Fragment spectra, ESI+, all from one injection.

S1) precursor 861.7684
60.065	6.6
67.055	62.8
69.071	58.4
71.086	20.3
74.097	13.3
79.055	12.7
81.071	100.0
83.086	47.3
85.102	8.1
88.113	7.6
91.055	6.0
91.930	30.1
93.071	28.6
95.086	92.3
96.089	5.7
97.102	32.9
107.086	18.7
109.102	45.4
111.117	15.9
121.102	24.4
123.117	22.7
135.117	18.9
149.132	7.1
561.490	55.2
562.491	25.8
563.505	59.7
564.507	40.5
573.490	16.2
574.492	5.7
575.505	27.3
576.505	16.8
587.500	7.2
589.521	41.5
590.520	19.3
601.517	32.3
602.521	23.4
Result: Tentative composition C53H101N2O6+. Another ion of the same compound would help confirm this. (p = 0.85). Eluted at 16.3 min.
Annotated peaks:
  67.055 C5H7+
  69.071 C5H9+
  71.086 C5H11+
  74.097 C4H12N+
  79.055 C6H7+
  81.071 C6H9+
  83.086 C6H11+
  85.102 C6H13+
  88.113 C5H14N+
  91.055 C7H7+
  93.071 C7H9+
  95.086 C7H11+
  97.102 C7H13+
  107.086 C8H11+
  109.102 C8H13+
  111.117 C8H15+
  121.102 C9H13+
  123.117 C9H15+
  135.117 C10H15+
  149.132 C11H17+
  564.507 C35H66NO4+
  576.505 C36H66NO4+
  587.500 C33H67N2O6+
  590.520 C37H68NO4+
  602.521 C38H68NO4+

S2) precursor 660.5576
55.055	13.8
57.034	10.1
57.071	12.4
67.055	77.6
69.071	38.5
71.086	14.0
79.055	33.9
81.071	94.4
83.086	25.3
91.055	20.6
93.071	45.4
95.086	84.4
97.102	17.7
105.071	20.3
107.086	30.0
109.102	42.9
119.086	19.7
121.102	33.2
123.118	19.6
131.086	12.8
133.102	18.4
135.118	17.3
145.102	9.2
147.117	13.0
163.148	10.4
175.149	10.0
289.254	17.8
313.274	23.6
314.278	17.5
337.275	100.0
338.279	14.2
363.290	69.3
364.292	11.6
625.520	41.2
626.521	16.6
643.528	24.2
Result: Fragments are those of a diacylglycerol. Mass fits DG 18:2_20:3, C41H70O5, as [M+NH4]+. Double-bond positions are not determined. Eluted at 13.2 min.
Annotated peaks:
  55.055 C4H7+
  57.034 C3H5O+
  57.071 C4H9+
  67.055 C5H7+
  69.071 C5H9+
  71.086 C5H11+
  79.055 C6H7+
  81.071 C6H9+
  83.086 C6H11+
  91.055 C7H7+
  93.071 C7H9+
  95.086 C7H11+
  97.102 C7H13+
  105.071 C8H9+
  107.086 C8H11+
  109.102 C8H13+
  119.086 C9H11+
  121.102 C9H13+
  123.118 C9H15+
  131.086 C10H11+
  133.102 C10H13+
  135.118 C10H15+
  145.102 C11H13+
  147.117 C11H15+
  163.148 C12H19+
  175.149 C13H19+
  289.254 C20H33O+
  313.274 C19H37O3+
  337.275 C21H37O3+
  363.290 C23H39O3+
  625.520 C41H69O4+ (loss of H2O + NH3)

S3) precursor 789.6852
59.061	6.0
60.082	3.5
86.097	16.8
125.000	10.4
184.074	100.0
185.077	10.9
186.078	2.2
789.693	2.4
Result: [M+H]+ of SM 40:0;O2, C45H93N2O6P (rule-based lipid annotation). Eluted at 14.4 min.
Annotated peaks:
  59.061 C2H7N2+
  86.097 C5H12N+
  789.693 precursor

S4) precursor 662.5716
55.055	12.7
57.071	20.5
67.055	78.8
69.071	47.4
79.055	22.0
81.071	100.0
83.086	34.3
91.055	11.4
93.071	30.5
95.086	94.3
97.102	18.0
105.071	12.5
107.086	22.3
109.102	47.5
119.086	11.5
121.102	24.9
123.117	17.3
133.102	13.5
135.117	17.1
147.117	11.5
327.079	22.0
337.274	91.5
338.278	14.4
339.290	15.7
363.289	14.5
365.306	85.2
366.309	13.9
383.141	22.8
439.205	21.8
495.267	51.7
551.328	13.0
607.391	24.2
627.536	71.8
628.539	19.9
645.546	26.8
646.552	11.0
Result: Head-group and chain ions give diacylglycerol: DG 18:2_20:2, C41H72O5, [M+NH4]+. Eluted at 13.6 min.
Annotated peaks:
  55.055 C4H7+
  57.071 C4H9+
  67.055 C5H7+
  69.071 C5H9+
  79.055 C6H7+
  81.071 C6H9+
  83.086 C6H11+
  91.055 C7H7+
  93.071 C7H9+
  95.086 C7H11+
  97.102 C7H13+
  105.071 C8H9+
  107.086 C8H11+
  109.102 C8H13+
  119.086 C9H11+
  121.102 C9H13+
  123.117 C9H15+
  133.102 C10H13+
  135.117 C10H15+
  147.117 C11H15+
  337.274 C21H37O3+
  339.290 C21H39O3+
  363.289 C23H39O3+
  365.306 C23H41O3+
  627.536 C41H71O4+ (loss of H2O + NH3)
  645.546 C41H73O5+ (loss of NH3)

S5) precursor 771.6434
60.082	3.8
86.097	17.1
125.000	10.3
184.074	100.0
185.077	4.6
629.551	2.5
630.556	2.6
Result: Lipid SM 39:2;O2 (C44H87N2O6P, [M+H]+); chains and positions are not fixed. (p = 0.97). Eluted at 13.2 min.
Annotated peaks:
  86.097 C5H12N+

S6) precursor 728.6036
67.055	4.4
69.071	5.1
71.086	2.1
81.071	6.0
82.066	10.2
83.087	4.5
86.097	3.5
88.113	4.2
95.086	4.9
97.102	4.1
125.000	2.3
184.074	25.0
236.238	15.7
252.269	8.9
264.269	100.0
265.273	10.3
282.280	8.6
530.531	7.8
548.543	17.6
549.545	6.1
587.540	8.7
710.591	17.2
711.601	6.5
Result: [M+H]+ of HexCer 18:1;O2/18:0, C42H81NO8 (rule-based lipid annotation). Eluted at 13.0 min.
Annotated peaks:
  67.055 C5H7+
  69.071 C5H9+
  81.071 C6H9+
  82.066 C5H8N+
  83.087 C6H11+
  88.113 C5H14N+
  95.086 C7H11+
  97.102 C7H13+
  236.238 C16H30N+
  252.269 C17H34N+
  264.269 C18H34N+
  282.280 C18H36NO+
  530.531 C36H68NO+
  548.543 C36H70NO2+
  587.540 C39H71O3+
  710.591 C42H80NO7+ (loss of H2O)

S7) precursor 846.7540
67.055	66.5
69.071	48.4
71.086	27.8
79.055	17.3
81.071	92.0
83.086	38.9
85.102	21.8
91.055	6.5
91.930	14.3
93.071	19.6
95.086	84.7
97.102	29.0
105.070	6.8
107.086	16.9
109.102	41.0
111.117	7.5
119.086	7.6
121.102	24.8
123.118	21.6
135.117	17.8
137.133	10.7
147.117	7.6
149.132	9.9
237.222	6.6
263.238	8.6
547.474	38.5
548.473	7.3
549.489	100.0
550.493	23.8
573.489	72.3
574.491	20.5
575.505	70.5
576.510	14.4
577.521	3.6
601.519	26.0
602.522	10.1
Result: The ion is C53H100NO6+. Likely class: Glycerolipids. (p = 1.00). Eluted at 16.2 min.
Annotated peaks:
  67.055 C5H7+
  69.071 C5H9+
  71.086 C5H11+
  79.055 C6H7+
  81.071 C6H9+
  83.086 C6H11+
  85.102 C6H13+
  91.055 C7H7+
  93.071 C7H9+
  95.086 C7H11+
  97.102 C7H13+
  105.070 C8H9+
  107.086 C8H11+
  109.102 C8H13+
  111.117 C8H15+
  119.086 C9H11+
  121.102 C9H13+
  123.118 C9H15+
  135.117 C10H15+
  137.133 C10H17+
  147.117 C11H15+
  149.132 C11H17+
  237.222 C16H29O+
  263.238 C18H31O+
  547.474 C35H63O4+
  548.473 C34H62NO4+
  549.489 C35H65O4+
  573.489 C37H65O4+
  575.505 C37H67O4+
  601.519 C39H69O4+

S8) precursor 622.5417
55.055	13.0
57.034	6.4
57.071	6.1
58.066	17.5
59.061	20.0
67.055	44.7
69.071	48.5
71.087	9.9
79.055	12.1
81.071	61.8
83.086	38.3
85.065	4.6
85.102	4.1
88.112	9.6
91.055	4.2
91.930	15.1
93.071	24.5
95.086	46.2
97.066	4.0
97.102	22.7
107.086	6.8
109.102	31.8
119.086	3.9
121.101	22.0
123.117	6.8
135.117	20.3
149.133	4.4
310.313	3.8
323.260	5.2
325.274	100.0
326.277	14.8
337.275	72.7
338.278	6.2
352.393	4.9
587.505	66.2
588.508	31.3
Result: The ion is C38H72NO5+. Likely class: Glycerolipids. (p = 0.99). Eluted at 13.3 min.
Annotated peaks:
  55.055 C4H7+
  57.034 C3H5O+
  57.071 C4H9+
  67.055 C5H7+
  69.071 C5H9+
  71.087 C5H11+
  79.055 C6H7+
  81.071 C6H9+
  83.086 C6H11+
  85.065 C5H9O+
  85.102 C6H13+
  91.055 C7H7+
  93.071 C7H9+
  95.086 C7H11+
  97.102 C7H13+
  107.086 C8H11+
  109.102 C8H13+
  121.101 C9H13+
  123.117 C9H15+
  135.117 C10H15+
  149.133 C11H17+
  323.260 C20H35O3+
  325.274 C20H37O3+
  337.275 C21H37O3+
  352.393 C24H50N+
  587.505 C38H67O4+ (loss of H2O + NH3)

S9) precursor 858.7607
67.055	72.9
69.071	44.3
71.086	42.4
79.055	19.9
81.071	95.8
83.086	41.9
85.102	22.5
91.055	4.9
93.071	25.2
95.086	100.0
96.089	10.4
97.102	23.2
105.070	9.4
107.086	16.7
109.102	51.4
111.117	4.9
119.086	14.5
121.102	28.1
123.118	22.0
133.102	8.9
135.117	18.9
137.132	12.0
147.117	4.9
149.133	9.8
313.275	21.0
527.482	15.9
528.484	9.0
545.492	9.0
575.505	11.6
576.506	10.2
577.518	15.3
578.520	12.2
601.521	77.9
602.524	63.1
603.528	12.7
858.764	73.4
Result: The ion is C52H101NNaO6+. Another ion of the same compound would help confirm this. (p = 0.91). Eluted at 16.5 min.
Annotated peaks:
  67.055 C5H7+
  69.071 C5H9+
  71.086 C5H11+
  79.055 C6H7+
  81.071 C6H9+
  83.086 C6H11+
  85.102 C6H13+
  91.055 C7H7+
  93.071 C7H9+
  95.086 C7H11+
  97.102 C7H13+
  105.070 C8H9+
  107.086 C8H11+
  109.102 C8H13+
  111.117 C8H15+
  119.086 C9H11+
  121.102 C9H13+
  123.118 C9H15+
  133.102 C10H13+
  135.117 C10H15+
  147.117 C11H15+
  149.133 C11H17+
  313.275 C19H37O3+
  527.482 C34H64NaO2+
  576.506 C36H66NO4+
  601.521 C37H70NaO4+
  858.764 precursor

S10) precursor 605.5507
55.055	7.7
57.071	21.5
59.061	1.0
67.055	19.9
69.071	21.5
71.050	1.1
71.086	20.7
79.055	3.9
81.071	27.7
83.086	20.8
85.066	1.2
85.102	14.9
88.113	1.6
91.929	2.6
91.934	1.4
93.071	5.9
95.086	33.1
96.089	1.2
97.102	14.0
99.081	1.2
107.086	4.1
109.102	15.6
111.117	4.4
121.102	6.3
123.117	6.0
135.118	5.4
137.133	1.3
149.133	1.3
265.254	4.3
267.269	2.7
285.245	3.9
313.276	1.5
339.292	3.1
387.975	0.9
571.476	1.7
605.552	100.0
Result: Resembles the [M+H-H2O]+ spectrum of DG 34:1 (m/z 577.5190); the precursor differs by +C2H4. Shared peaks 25, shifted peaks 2. That gives C39H73O4+. Most simply C2H4 more (chain two carbons longer, or two methyls), position undetermined. Eluted at 12.9 min.
Annotated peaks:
  55.055 C4H7+
  57.071 C4H9+
  67.055 C5H7+
  69.071 C5H9+
  71.086 C5H11+
  79.055 C6H7+
  81.071 C6H9+
  83.086 C6H11+
  85.066 C5H9O+
  85.102 C6H13+
  93.071 C7H9+
  95.086 C7H11+
  97.102 C7H13+
  99.081 C6H11O+
  107.086 C8H11+
  109.102 C8H13+
  111.117 C8H15+
  121.102 C9H13+
  123.117 C9H15+
  135.118 C10H15+
  137.133 C10H17+
  149.133 C11H17+
  265.254 C18H33O+
  267.269 C18H35O+
  605.552 precursor

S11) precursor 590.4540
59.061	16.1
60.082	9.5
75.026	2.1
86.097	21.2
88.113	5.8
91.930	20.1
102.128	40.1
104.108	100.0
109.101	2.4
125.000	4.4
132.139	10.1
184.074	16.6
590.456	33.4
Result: The ion is C32H65NO6P+. (p = 0.98). Eluted at 7.5 min.
Annotated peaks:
  60.082 C3H10N+
  86.097 C5H12N+
  88.113 C5H14N+
  102.128 C6H16N+
  104.108 C5H14NO+
  125.000 C2H6O4P+
  132.139 C7H18NO+
  590.456 precursor

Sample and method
Source: Homo sapiens
Acquired on: Q-Exactive
Preparation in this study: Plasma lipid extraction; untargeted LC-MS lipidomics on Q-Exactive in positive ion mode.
Method: positive mode LC-MS, Q-Exactive
Material: plasma
Clinical group: normal control
Title: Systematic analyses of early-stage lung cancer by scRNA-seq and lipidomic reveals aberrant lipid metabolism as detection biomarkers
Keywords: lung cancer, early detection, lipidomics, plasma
